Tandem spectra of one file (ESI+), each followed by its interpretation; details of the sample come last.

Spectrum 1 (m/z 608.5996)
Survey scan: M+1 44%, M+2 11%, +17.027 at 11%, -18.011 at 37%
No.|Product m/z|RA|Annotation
1|114.0942|2|
2|187.0010|2|
3|266.2844|4|
4|278.2841|100|C19H36N+
5|278.3132|4|
6|296.2953|13|C19H38NO+
7|572.5757|5|C39H74NO+ loss of 2 H2O
8|590.5869|16|C39H76NO2+ loss of H2O
Identity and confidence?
Likely formula C39H77NO3 ([M+H]+, ion C39H78NO3+). (p = 0.98). Retention time: 655 s. Energy setting: 22.5.

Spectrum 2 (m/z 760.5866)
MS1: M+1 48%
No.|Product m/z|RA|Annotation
1|88.1125|2|
2|177.9070|3|
3|184.0733|100|C5H15NO4P+
4|354.9457|2|
Annotation?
Level 3: PC 34:1 | C42H82NO8P | [M+H]+. Retention time: 662 s. Energy setting: 22.5.

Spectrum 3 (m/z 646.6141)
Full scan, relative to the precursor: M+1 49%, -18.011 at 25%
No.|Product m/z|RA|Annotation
1|250.2528|4|
2|252.2691|5|C17H34N+
3|262.2531|69|C18H32N+
4|264.2683|100|C18H34N+
5|264.2943|4|
6|280.2649|13|C18H34NO+
7|282.2798|13|C18H36NO+
8|576.6115|3|
9|598.5892|4|
10|610.5928|12|C42H76NO+ loss of 2 H2O
11|628.6028|32|C42H78NO2+ loss of H2O
What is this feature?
Level 3: Cer 42:3;O2 | C42H79NO3 | [M+H]+. Retention time: 650 s. Energy setting: 22.5.

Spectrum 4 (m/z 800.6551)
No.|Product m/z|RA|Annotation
1|184.0732|100|C5H15NO4P+
2|659.5964|18|C43H79O4+
3|800.6487|5|C46H91NO7P+ precursor
Best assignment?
ether phosphatidylcholine; PC O-38:2; C46H90NO7P; [M+H]+. Retention time: 650 s. Energy setting: 22.5.

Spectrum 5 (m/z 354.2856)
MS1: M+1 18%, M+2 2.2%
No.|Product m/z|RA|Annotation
1|59.0495|8|C3H7O+
2|87.0441|6|C4H7O2+
3|101.0964|2|
4|103.0754|100|C5H11O2+
5|119.0703|5|C5H11O3+
6|163.1331|2|
7|175.1330|8|C9H19O3+
8|256.8900|4|
9|274.9002|2|
Annotation?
Likely formula C17H36O6 ([M+NH4]+, ion C17H40NO6+). Likely class: Organooxygen compounds. (p = 0.92). Retention time: 656 s. Energy setting: 22.5.
Ranked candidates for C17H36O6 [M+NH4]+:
CCCCOCCOCCOCOCCOCCOCCCC 24%
not listed 76%

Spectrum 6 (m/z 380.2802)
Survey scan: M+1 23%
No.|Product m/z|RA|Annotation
1|102.1277|100|C6H16N+
Which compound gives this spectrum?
Ion formula probably C22H38NO4+. (p = 0.77). Retention time: 656 s. Energy setting: 22.5.

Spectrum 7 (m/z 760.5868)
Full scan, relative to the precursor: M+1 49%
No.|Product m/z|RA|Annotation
1|88.1120|3|
2|184.0733|100|C5H15NO4P+
3|760.5789|7|C42H83NO8P+ precursor
Identity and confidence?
phosphatidylcholine; PC 34:1; C42H82NO8P; [M+H]+. Only the total of carbons and double bonds is known. Retention time: 654 s. Energy setting: 22.5.

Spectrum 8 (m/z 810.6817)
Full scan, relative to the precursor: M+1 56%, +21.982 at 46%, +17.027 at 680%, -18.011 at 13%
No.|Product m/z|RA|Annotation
1|127.0062|7|
2|184.0740|8|
3|250.2558|7|
4|262.2530|100|C18H32N+
5|264.2685|57|C18H34N+
6|282.2811|7|
7|300.9572|7|
8|316.0632|6|
9|490.4246|8|C31H56NO3+
10|545.6767|7|
11|612.6072|15|C42H78NO+
12|630.6170|30|C42H80NO2+
13|638.1301|7|
14|792.6655|27|
Which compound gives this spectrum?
Lipid: HexCer 42:2;O2 (C48H91NO8, [M+H]+). Sum composition; the individual chains are not resolved. Retention time: 649 s. Energy setting: 22.5.

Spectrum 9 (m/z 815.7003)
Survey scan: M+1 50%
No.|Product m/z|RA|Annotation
1|104.1068|2|
2|184.0733|100|C5H15NO4P+
3|264.2693|2|
4|265.2716|2|
5|617.6089|3|
Identity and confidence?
SM 42:1;O2, C47H95N2O6P, [M+H]+; sphingomyelin by its class-specific fragments. Retention time: 652 s. Energy setting: 22.5.

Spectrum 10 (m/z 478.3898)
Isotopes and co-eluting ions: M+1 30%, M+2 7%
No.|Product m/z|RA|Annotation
1|88.1121|100|C5H14N+
What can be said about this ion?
Composition C29H52NO4+; not identified further. (p = 0.97). Retention time: 651 s. Energy setting: 22.5.

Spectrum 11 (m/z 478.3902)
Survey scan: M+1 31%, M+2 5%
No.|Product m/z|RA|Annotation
1|88.1121|100|C5H14N+
What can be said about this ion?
Composition C29H52NO4+; not identified further. (p = 0.97). Retention time: 659 s. Energy setting: 22.5.

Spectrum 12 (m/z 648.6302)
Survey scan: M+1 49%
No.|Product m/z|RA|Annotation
1|60.0447|69|C2H6NO+
2|73.0430|4|
3|88.0168|5|
4|252.2686|8|C17H34N+
5|264.2694|44|C18H34N+
6|280.2630|47|C18H34NO+
7|282.2795|10|C18H36NO+
8|298.2737|7|C18H36NO2+
9|307.3368|5|C22H43+
10|630.6172|100|C42H80NO2+ loss of H2O
11|648.6251|6|C42H82NO3+ precursor
Annotation?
Lipid: Cer 18:1;O2/24:1 (C42H81NO3, [M+H]+). Double-bond positions are not determined. Retention time: 660 s. Energy setting: 22.5.

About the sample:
Organism: Homo sapiens
Instrument: Thermo Q Exactive Orbitrap
Method: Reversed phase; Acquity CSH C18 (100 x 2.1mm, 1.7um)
Strain: HepG2
Material: HepG2 cells
Treatment: desaturase inhibitor
Time: 24 h
This injection: variable: SDC_i
Dataset: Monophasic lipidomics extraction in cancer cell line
